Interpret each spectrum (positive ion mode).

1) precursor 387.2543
119.0871=10 <C9H11+>|133.1016=9 <C10H13+>|147.1179=12 <C11H15+>|155.0872=11 <C12H11+>|169.1048=10|173.0982=16 <C12H13O+>|185.1336=13 <C14H17+>|193.1053=10|193.1229=7 <C12H17O2+ loss of C12H18O2>|197.1292=9|199.1505=14 <C15H19+ loss of C9H16O4>|273.1900=7|309.2225=8 <C22H29O+ loss of C2H6O3>|311.1997=21 <C21H27O2+ loss of C3H8O2>|327.2726=20|351.2212=10|355.2687=27|369.2442=38 <C24H33O3+ loss of H2O>|370.2486=9|373.2773=11|385.2724=9|387.2563=100 <C24H35O4+ (precursor)>
Assignment: Best ion formula, uncertain: C24H35O4+. Likely class: Steroids and steroid derivatives. Retention time: 348 s.

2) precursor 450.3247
119.0857=5|133.1023=4|135.1207=4|147.1182=6 <C11H15+>|149.1351=4|157.1031=5|158.0813=5 <C7H12NO3+>|159.1213=5|173.1348=5 <C13H17+>|175.1143=4|175.1472=6 <C13H19+>|177.1308=5|187.1549=5|215.1859=4|321.2568=9 <C24H33+ loss of C2H11NO5>|339.2718=20 <C24H35O+ loss of C2H9NO4>|414.3033=100 <C26H40NO3+ loss of 2 H2O>|415.3055=23|430.2950=5|432.3148=24 <C26H42NO4+ loss of H2O>|433.3196=8|450.3204=13 <C26H44NO5+ (precursor)>
Assignment: Level 3: C26H43NO5 | [M+H]+ | Glycoursodeoxycholic acid or isomer | CC(CCC(=O)NCC(=O)O)C1CCC2C3C(O)CC4CC(O)CCC4(C)C3CCC12C The spectrum does not separate it from Glycohyodeoxycholic acid (CC(CCC(=O)NCC(=O)O)C1CCC2C3CC(O)C4CC(O)CCC4(C)C3CCC12C). Retention time: 357 s.

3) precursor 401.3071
95.0858=14 <C7H11+>|107.0850=14 <C8H11+>|119.0856=15 <C9H11+>|147.1176=33 <C11H15+>|159.1181=45 <C12H15+>|161.1349=24 <C12H17+>|173.1327=16 <C13H17+>|175.1489=23 <C13H19+>|185.1346=19 <C14H17+>|187.1506=14 <C14H19+>|199.1496=21 <C15H19+>|213.1599=16|215.1820=15 <C16H23+ loss of C10H18O3>|231.1779=15 <C16H23O+ loss of C10H18O2>|305.2484=22 <C20H33O2+ loss of C6H8O>|337.2629=32|355.2642=27 <C24H35O2+ loss of C2H6O>|367.3041=16|383.2947=100 <C26H39O2+ loss of H2O>|384.3009=20|399.2140=16|401.3027=72 <C26H41O3+ (precursor)>
Assignment: Ion formula C26H41O3+; adduct and structure open. Likely class: Steroids and steroid derivatives. Retention time: 391 s.
Chance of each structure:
CCOC(=O)CCC(C)C1CCC2C3C(O)C(O)C4CC(O)CCC4(C)C3CCC12C as [M+H-2H2O]+ (0.16)
CC(=O)OC1CCC2(C)C(CCC3C2CCC2(C)C(C(C)CCC(=O)O)CCC32)C1 as [M+H-H2O]+ (0.04)
CCOC(=O)CCC(C)C1CCC2C3CC(=O)C4CC(O)CCC4(C)C3CCC12C as [M+H-H2O]+ (in silico) (0.03)
none of these (0.77)

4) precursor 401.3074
119.0860=6 <C9H11+>|121.0994=5|133.1036=6 <C10H13+>|135.1173=6 <C10H15+>|147.1190=12 <C11H15+>|159.1180=15 <C12H15+>|161.1336=11 <C12H17+>|173.1352=10 <C13H17+>|187.1476=4 <C14H19+>|191.1447=5 <C13H19O+>|199.1508=6 <C15H19+>|213.1640=7 <C16H21+ loss of C10H20O3>|227.1824=6 <C17H23+ loss of C9H18O3>|235.1724=5 <C15H23O2+ loss of C11H18O>|319.2472=6 <C24H31+ loss of C2H10O3>|337.2560=29 <C24H33O+ loss of C2H8O2>|338.2578=4|355.2649=22 <C24H35O2+ loss of C2H6O>|371.2953=8 <C25H39O2+ loss of CH2O>|383.2977=100 <C26H39O2+ loss of H2O>|384.2999=20|401.3065=84 <C26H41O3+ (precursor)>
Assignment: Ion formula C26H41O3+; adduct and structure open. Likely class: Steroids and steroid derivatives. Retention time: 394 s.

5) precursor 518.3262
86.0959=6 <C5H12N+>|104.1086=19 <C5H14NO+>|105.1139=3|124.0401=15 <C6H6NO2+>|125.0004=7 <C2H6O4P+>|145.1059=3|155.0902=3|184.0757=71|185.0795=3|219.2130=2|414.2360=3|431.2484=10|449.2587=8|462.3279=6|467.2699=8|495.2577=4|500.3161=4 <C26H47NO6P+ loss of H2O>|501.2945=3 <C26H46O7P+ loss of NH3>|515.2917=3|516.3130=3|516.3769=4|518.3270=100 <C26H49NO7P+ (precursor)>
Assignment: Lipid: LPC 18:3 (C26H48NO7P, [M+H]+). Retention time: 414 s.

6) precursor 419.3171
95.0867=18 <C7H11+>|109.1024=10 <C8H13+>|119.0859=17 <C9H11+>|131.0851=11 <C10H11+>|133.1005=12 <C10H13+>|135.1172=15 <C10H15+>|147.1190=14 <C11H15+>|159.1194=31 <C12H15+>|161.1331=27 <C12H17+>|173.1350=19 <C13H17+>|177.1294=11 <C12H17O+>|185.1356=10 <C14H17+>|199.1515=11 <C15H19+>|213.1650=13 <C16H21+>|337.2531=23 <C24H33O+ loss of C2H10O3>|355.2667=26 <C24H35O2+ loss of C2H8O2>|371.2931=15 <C25H39O2+ loss of CH4O2>|383.2969=100 <C26H39O2+ loss of 2 H2O>|384.3022=31|401.3085=80 <C26H41O3+ loss of H2O>|402.3090=26|419.3232=10
Assignment: Ion C26H43O4+, likely [M+H]+ of C26H42O4; structure open. Likely class: Steroids and steroid derivatives. Retention time: 395 s.

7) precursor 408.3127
81.0699=12 <C6H9+>|95.0867=10 <C7H11+>|109.1006=10 <C8H13+>|119.0883=9|159.1196=10 <C12H15+>|161.1352=8 <C12H17+>|171.1149=7|187.1527=9|261.1904=16|261.2226=7 <C18H29O+ loss of C6H13NO3>|273.1862=7|307.2605=11|308.2666=11|313.2174=10 <C21H29O2+ loss of C3H13NO2>|353.2472=23|355.2660=100 <C24H35O2+ loss of 2 H2O + NH3>|356.2733=14|371.2660=11|373.2751=90 <C24H37O3+ loss of H2O + NH3>|374.2797=14|389.2697=8|408.3145=50 <C24H42NO4+ (precursor)>
Assignment: Ion formula C24H42NO4+; adduct and structure open. Likely class: Steroids and steroid derivatives. Retention time: 392 s.
Chance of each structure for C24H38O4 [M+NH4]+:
3a,7k-chenodeoxy-cholic-acid, CC(CCC(=O)O)C1CCC2C3C(=O)CC4CC(O)CCC4(C)C3CCC12C (0.25)
7alpha-hydroxy-3-oxo-5beta-cholan-24-oate, CC(CCC(=O)O)C1CCC2C3C(O)CC4CC(=O)CCC4(C)C3CCC12C (0.11)
7beta-Hydroxy-12-oxo-5beta-cholan-24-oic Acid, CC(CCC(=O)O)C1CCC2C3C(O)CC4CCCCC4(C)C3CC(=O)C12C (0.04)
none of these (0.60)

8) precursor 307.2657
81.0698=19 <C6H9+>|93.0709=4 <C7H9+>|95.0860=32 <C7H11+>|101.0608=4|109.1021=23 <C8H13+ loss of C12H22O2>|119.0879=7 <C9H11+ loss of C11H24O2>|121.1030=9 <C9H13+ loss of C11H22O2>|123.0822=4 <C8H11O+ loss of C12H24O>|123.1181=4 <C9H15+ loss of C11H20O2>|124.1218=4|137.1343=10 <C10H17+ loss of C10H18O2>|147.1186=5 <C11H15+ loss of C9H20O2>|151.1498=5 <C11H19+ loss of C9H16O2>|159.1189=5 <C12H15+ loss of C8H20O2>|163.1498=9 <C12H19+ loss of C8H16O2>|173.1323=5|191.1429=5 <C13H19O+ loss of C7H16O>|223.1775=4|243.2133=9 <C18H27+ loss of C2H8O2>|261.2225=20 <C18H29O+ loss of C2H6O>|305.2458=8|307.2658=100 <C20H35O2+ (precursor)>
Assignment: Level 3: C20H34O2 | [M+H]+ | FA 18:3 ethyl ester or isomer. Class: fatty acid ester. Retention time: 398 s.

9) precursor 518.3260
83.0871=5 <C6H11+>|104.1073=23 <C5H14NO+>|125.0031=13|133.1012=5 <C10H13+>|158.0233=5|184.0747=69|264.2729=11 <C18H34N+>|277.2222=8|337.2804=7|358.2900=7|425.3129=7|431.2549=6 <C22H40O6P+ loss of C4H9NO>|449.2520=11|457.2427=11|458.2323=6|468.2816=8|499.2954=5|501.3079=7|503.3455=6|516.3050=25|516.4011=8|518.3244=100 <C26H49NO7P+ (precursor)>
Assignment: Level 3: LPC 18:3 | C26H48NO7P | [M+H]+. Retention time: 416 s.

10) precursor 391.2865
133.1017=3|145.1022=3|147.1181=5 <C11H15+>|157.1001=2|159.1198=5|161.1332=4 <C12H17+>|175.1495=2|199.1513=3|213.1667=10 <C16H21+ loss of C8H18O4>|227.1805=5 <C17H23+ loss of C7H16O4>|241.1964=3|245.1535=3|247.1712=3|337.2528=6 <C24H33O+ loss of 3 H2O>|355.2658=100 <C24H35O2+ loss of 2 H2O>|356.2695=21|357.2781=3|371.2605=4|373.2754=60 <C24H37O3+ loss of H2O>|374.2788=15|389.2708=6|391.2872=14 <C24H39O4+ (precursor)>
Assignment: Ion formula C24H39O4+; adduct and structure open. Likely class: Steroids and steroid derivatives. Retention time: 343 s.

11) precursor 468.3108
86.0959=1|104.1073=20 <C5H14NO+>|105.1120=2|125.0003=4 <C2H6O4P+>|147.1164=2|161.1357=1|184.0757=49|185.0780=3|258.1128=2|285.2467=3|381.2373=2|395.3021=1|415.2795=2|415.3223=6|433.2984=1|434.3330=2|445.2031=2|449.3251=1|450.2974=4 <C22H45NO6P+ loss of H2O>|451.3041=2|463.2082=3|468.3085=100 <C22H47NO7P+ (precursor)>
Assignment: Lipid: LPC 14:0 (C22H46NO7P, [M+H]+). The spectrum gives chain length, not branching or attachment site. Retention time: 399 s.

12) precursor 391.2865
119.0873=7 <C9H11+>|133.1030=10 <C10H13+>|135.1180=6 <C10H15+>|145.1023=9 <C11H13+>|147.1182=14 <C11H15+>|157.1013=6 <C12H13+>|159.1189=7 <C12H15+>|161.1350=10 <C12H17+>|207.1416=11|213.1662=8 <C16H21+ loss of C8H18O4>|247.1678=9 <C16H23O2+ loss of C8H16O2>|261.1853=10 <C17H25O2+ loss of C7H14O2>|337.2547=7 <C24H33O+ loss of 3 H2O>|353.2498=18|355.2658=100 <C24H35O2+ loss of 2 H2O>|356.2683=19|371.2611=17|372.2617=6|373.2758=93 <C24H37O3+ loss of H2O>|374.2806=22|389.2724=27|391.2871=12 <C24H39O4+ (precursor)>
Assignment: Ion formula C24H39O4+; adduct and structure open. Likely class: Steroids and steroid derivatives. Retention time: 337 s.

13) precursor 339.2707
81.0690=6 <C6H9+>|95.0870=6 <C7H11+>|121.1041=7|123.1193=7 <C9H15+>|133.1038=4|135.1177=4 <C10H15+>|159.1193=5 <C12H15+ loss of C12H20O>|161.1340=4 <C12H17+ loss of C12H18O>|169.1060=5|173.1347=5 <C13H17+ loss of C11H18O>|213.1693=7|225.1637=4 <C17H21+ loss of C7H14O>|229.1968=9 <C17H25+ loss of C7H10O>|239.1814=5 <C18H23+ loss of C6H12O>|241.1973=13 <C18H25+ loss of C6H10O>|253.1989=4 <C19H25+ loss of C5H10O>|265.2033=5|289.1844=4|321.2609=33 <C24H33+ loss of H2O>|322.2665=13|337.2565=7|339.2725=100 <C24H35O+ (precursor)>
Assignment: Best ion formula, uncertain: C24H35O+. Retention time: 406 s.

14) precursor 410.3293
119.0869=14 <C9H11+>|133.1030=16 <C10H13+>|145.1019=8 <C11H13+>|147.1188=23 <C11H15+>|161.1363=14|178.1147=7|181.1252=7 <C11H17O2+>|187.1518=10|221.1563=8 <C14H21O2+ loss of C10H23NO2>|271.2273=14 <C16H31O3+ loss of C8H13NO>|275.2030=10|339.2708=25 <C24H35O+ loss of H9NO3>|357.2813=100 <C24H37O2+ loss of 2 H2O + NH3>|358.2513=9|358.2832=37|374.2722=8|375.2945=45 <C24H39O3+ loss of H2O + NH3>|376.2208=8|376.2943=14|392.3038=8|393.3029=9 <C24H41O4+ loss of NH3>|410.3278=12 <C24H44NO4+ (precursor)>
Assignment: Ion formula C24H44NO4+; adduct and structure open. Likely class: Steroids and steroid derivatives. Retention time: 371 s.

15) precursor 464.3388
90.0528=11|121.1010=11 <C9H13+>|123.1175=18 <C9H15+>|135.1182=14 <C10H15+>|145.1039=11|157.1026=14 <C12H13+>|173.1303=12|233.1555=13 <C15H21O2+>|238.1482=12|321.2604=12 <C24H33+ loss of C3H13NO5>|339.2706=30 <C24H35O+ loss of C3H11NO4>|428.3182=100 <C27H42NO3+ loss of 2 H2O>|429.3177=20|431.3181=12|445.2842=12|446.3270=70 <C27H44NO4+ loss of H2O>|447.3249=14|461.2559=20|462.2508=31|462.3049=24|462.3434=17|464.3400=40 <C27H46NO5+ (precursor)>
Assignment: Ion formula C27H46NO5+; adduct and structure open. Likely class: Steroids and steroid derivatives. Retention time: 370 s.
Chance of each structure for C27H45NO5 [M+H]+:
CC(CCC(=O)NCCC(=O)O)C1CCC2C3CC(O)C4CC(O)CCC4(C)C3CCC12C (in silico) (0.08)
Sarcoursodeoxycholic acid, CC(CCC(=O)N(C)CC(=O)O)C1CCC2C3C(O)CC4CC(O)CCC4(C)C3CCC12C (0.07)
CNCC(=O)C1CC(O)CC2CC(O)C3C4CCC(C(C)CCC(=O)O)C4(C)CCC3C21C (0.07)
none of these (0.78)

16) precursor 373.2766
143.0886=7|145.1057=9|147.1160=10 <C11H15+>|149.1328=8 <C11H17+>|155.1086=12 <C9H15O2+>|161.1354=7|177.1658=7 <C13H21+ loss of C11H16O3>|199.1521=11|201.1503=13 <C11H21O3+ loss of C13H16>|215.1823=10 <C16H23+ loss of C8H14O3>|241.1751=15|245.1557=8 <C16H21O2+ loss of C8H16O>|261.1826=8|277.2092=9|309.2568=41 <C23H33+ loss of CH2O2 + H2O>|323.2556=10|327.2675=9 <C23H35O+ loss of CH2O2>|355.2645=100 <C24H35O2+ loss of H2O>|356.2698=14|357.2812=63|358.2856=20|373.2776=59 <C24H37O3+ (precursor)>
Assignment: Ion formula C24H37O3+; adduct and structure open. Retention time: 383 s.

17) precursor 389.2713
85.0295=28 <C4H5O2+>|109.1010=13 <C8H13+>|133.1026=24 <C10H13+>|159.1192=13 <C12H15+>|161.1342=24 <C12H17+>|173.1357=25|191.1423=13 <C13H19O+ loss of C11H18O3>|207.1395=16 <C13H19O2+ loss of C11H18O2>|209.1335=18 <C16H17+ loss of C8H20O4>|227.1829=18 <C17H23+ loss of C7H14O4>|335.2339=26|353.2534=51 <C24H33O2+ loss of 2 H2O>|354.2538=19|355.2637=39|356.2740=16|369.2867=29|371.2582=52 <C24H35O3+ loss of H2O>|372.2555=14|373.2781=40|374.2784=18|376.2631=100|389.2717=82 <C24H37O4+ (precursor)>
Assignment: Best ion formula, uncertain: C24H37O4+. Retention time: 368 s.

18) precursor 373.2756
109.1046=11|119.0858=9 <C9H11+>|131.0856=8 <C10H11+>|133.1017=9 <C10H13+>|135.1192=10 <C10H15+>|147.1188=11 <C11H15+>|149.1341=11 <C11H17+>|161.1382=9|173.1338=11 <C13H17+>|199.1540=10|201.1642=11 <C15H21+ loss of C9H16O3>|247.1743=7|261.1884=12 <C17H25O2+ loss of C7H12O>|277.2230=12|309.2585=20 <C23H33+ loss of CH2O2 + H2O>|320.2429=7|337.2547=10 <C24H33O+ loss of 2 H2O>|355.2655=100 <C24H35O2+ loss of H2O>|356.2704=26|357.2801=17|371.2619=9|373.2768=35 <C24H37O3+ (precursor)>
Assignment: Ion formula C24H37O3+; adduct and structure open. Likely class: Steroids and steroid derivatives. Retention time: 385 s.

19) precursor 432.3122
137.0471=19|139.0486=21|149.0910=16|149.1373=23|159.1204=15|183.1169=16|194.1124=15|201.1637=14|203.1313=14|213.1647=20|215.1820=17 <C16H23+>|319.2343=18|339.2688=17|353.2224=14|355.2683=14 <C24H35O2+ loss of H8NNaO2>|389.2708=41 <C22H38NaO4+ loss of C2H5N>|399.2845=17|413.3087=19|414.3080=30|415.2812=28 <C24H40NaO4+ loss of NH3>|430.2961=26|432.3093=100 <C24H43NNaO4+ (precursor)>
Assignment: Ion formula C24H43NNaO4+; adduct and structure open. This ion alone may not settle the call. Retention time: 361 s.

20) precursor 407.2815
93.0708=5 <C7H9+>|95.0853=3 <C7H11+>|133.1012=4 <C10H13+>|135.1185=8 <C10H15+>|147.1201=5|159.1191=4 <C12H15+>|213.1654=3 <C16H21+ loss of C8H18O5>|307.2407=3 <C23H31+ loss of CH8O5>|325.2548=4 <C23H33O+ loss of CH6O4>|335.2390=9 <C24H31O+ loss of H8O4>|343.2670=8 <C23H35O2+ loss of CH2O2 + H2O>|353.2513=26 <C24H33O2+ loss of 3 H2O>|354.2513=4|355.2711=7|371.2615=21 <C24H35O3+ loss of 2 H2O>|372.2726=4|373.2779=3|388.2650=3|389.2713=18 <C24H37O4+ loss of H2O>|390.2683=4|405.2657=7|407.2814=100 <C24H39O5+ (precursor)>
Assignment: Ion C24H39O5+, likely [M+H]+ of C24H38O5; structure open. Retention time: 342 s.
Chance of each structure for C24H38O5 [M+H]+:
3alpha,12beta-Dihydroxy-11-oxo-5beta-cholan-24-oic Acid, CC(CCC(=O)O)C1CCC2C3CCC4CC(O)CCC4(C)C3C(=O)C(O)C12C (0.05)
3alpha,9alpha-Dihydroxy-11-oxo-5beta-cholan-24-oic Acid, CC(CCC(=O)O)C1CCC2C3CCC4CC(O)CCC4(C)C3(O)C(=O)CC12C (0.05)
CC(CCC(=O)O)C1CCC2C3C(O)C(=O)C4CC(O)CCC4(C)C3CCC12C (0.04)
none of these (0.86)

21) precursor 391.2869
119.0860=6 <C9H11+>|133.1028=8 <C10H13+>|147.1178=6 <C11H15+>|157.1030=5 <C12H13+>|159.1192=6 <C12H15+>|161.1324=6 <C12H17+>|199.1492=8 <C15H19+ loss of C9H20O4>|207.1407=7 <C13H19O2+ loss of C11H20O2>|213.1669=13 <C16H21+ loss of C8H18O4>|245.1546=6 <C16H21O2+ loss of C8H18O2>|247.1720=4 <C16H23O2+ loss of C8H16O2>|259.1718=4 <C17H23O2+ loss of C7H16O2>|261.1857=4 <C17H25O2+ loss of C7H14O2>|337.2526=7 <C24H33O+ loss of 3 H2O>|353.2466=5|355.2654=100 <C24H35O2+ loss of 2 H2O>|356.2687=17|371.2585=10|373.2757=46 <C24H37O3+ loss of H2O>|374.2835=8|389.2690=9|391.2840=12 <C24H39O4+ (precursor)>
Assignment: Ion formula C24H39O4+; adduct and structure open. Likely class: Steroids and steroid derivatives. Retention time: 340 s.

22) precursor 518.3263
95.0865=4|104.1083=28 <C5H14NO+>|124.0426=5|125.0021=7 <C2H6O4P+>|184.0763=100|185.0778=8|222.1601=4|239.1793=4|264.2679=5 <C18H34N+>|413.2395=8|414.2429=4|431.2477=8|449.2599=25|450.2658=4|467.2693=8|495.2583=7|500.3166=7 <C26H47NO6P+ loss of H2O>|501.3088=12|502.3220=5|515.4012=4|516.3543=8|518.3253=82 <C26H49NO7P+ (precursor)>
Assignment: lysophosphatidylcholine; LPC 18:3; C26H48NO7P; [M+H]+. Retention time: 413 s.

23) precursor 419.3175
101.0600=6|119.0870=11 <C9H11+>|131.0874=6 <C10H11+>|133.1021=9 <C10H13+>|147.1183=12 <C11H15+>|149.1321=6 <C11H17+>|159.1186=20 <C12H15+>|161.1340=14 <C12H17+>|175.1152=8|175.1518=7|187.1467=7|199.1543=9|319.2416=7 <C24H31+ loss of C2H12O4>|337.2560=34 <C24H33O+ loss of C2H10O3>|338.2594=8|355.2651=17 <C24H35O2+ loss of C2H8O2>|371.3074=7|383.2965=100 <C26H39O2+ loss of 2 H2O>|384.2995=18|401.3079=92 <C26H41O3+ loss of H2O>|402.3120=13|419.3151=9 <C26H43O4+ (precursor)>
Assignment: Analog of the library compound (COC(=O)CCC(C)C1CCC2C3CC(=O)C4CC(O)CCC4(C)C3CCC12C); mass difference +14.0157, +CH2. Ion C26H43O4+, neutral C26H42O4. The link is tentative. Retention time: 394 s.

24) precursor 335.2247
123.0797=10 <C8H11O+>|129.0717=12 <C10H9+>|143.0839=12|145.0641=10 <C10H9O+ loss of C10H22O3>|145.1004=11 <C11H13+ loss of C9H18O4>|147.0818=11 <C10H11O+ loss of C10H20O3>|161.1296=9|166.0896=10|180.1046=26|187.1096=12|199.1153=15|217.1232=43 <C14H17O2+ loss of C6H14O2>|240.0596=15|281.1879=14|299.2029=50 <C20H27O2+ loss of 2 H2O>|301.2240=10|303.1729=13|316.1442=10|317.1571=22|317.2105=100 <C20H29O3+ loss of H2O>|318.2144=22|333.2195=10
Assignment: Ion formula C20H31O4+; adduct and structure open. Retention time: 353 s.
Chance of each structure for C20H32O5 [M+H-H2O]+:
delta-12-Prostaglandin D2, CCCCCC(O)CC=C1C(=O)CC(O)C1CC=CCCCC(=O)O (0.30)
none of these (0.70)

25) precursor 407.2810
81.0700=6 <C6H9+>|95.0853=10 <C7H11+>|133.1046=10|137.0973=8 <C9H13O+>|145.1024=11 <C11H13+>|201.1659=8 <C15H21+>|231.1771=5 <C16H23O+ loss of C8H16O4>|235.1699=6 <C15H23O2+ loss of C9H16O3>|307.2456=8 <C23H31+ loss of CH8O5>|323.2018=6 <C22H27O2+ loss of C2H12O3>|335.2364=23 <C24H31O+ loss of H8O4>|343.2667=20 <C23H35O2+ loss of CH2O2 + H2O>|353.2512=54 <C24H33O2+ loss of 3 H2O>|354.2510=13|355.2656=7|369.2508=7|371.2600=22 <C24H35O3+ loss of 2 H2O>|372.2624=8|373.2761=16|389.2690=24 <C24H37O4+ loss of H2O>|405.2672=7|407.2815=100 <C24H39O5+ (precursor)>
Assignment: Ion formula C24H39O5+; adduct and structure open. Retention time: 341 s.

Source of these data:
Organism: Mus musculus
Acquired on: maXis
Preparation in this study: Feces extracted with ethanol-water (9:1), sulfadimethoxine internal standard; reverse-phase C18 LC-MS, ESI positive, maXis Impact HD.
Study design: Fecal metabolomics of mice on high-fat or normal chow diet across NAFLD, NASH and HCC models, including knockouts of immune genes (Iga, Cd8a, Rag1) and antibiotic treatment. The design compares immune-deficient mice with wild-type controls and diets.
Treatment: high-fat diet
Genotype: Cd8a knockout
Method: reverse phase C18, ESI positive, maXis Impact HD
Time: 11 months
Strain: C57Bl/6
Health: NASH, HCC, CD8KO
Extract: ethanol-water (9:1)
Antibiotics: none
Material: feces
Dataset: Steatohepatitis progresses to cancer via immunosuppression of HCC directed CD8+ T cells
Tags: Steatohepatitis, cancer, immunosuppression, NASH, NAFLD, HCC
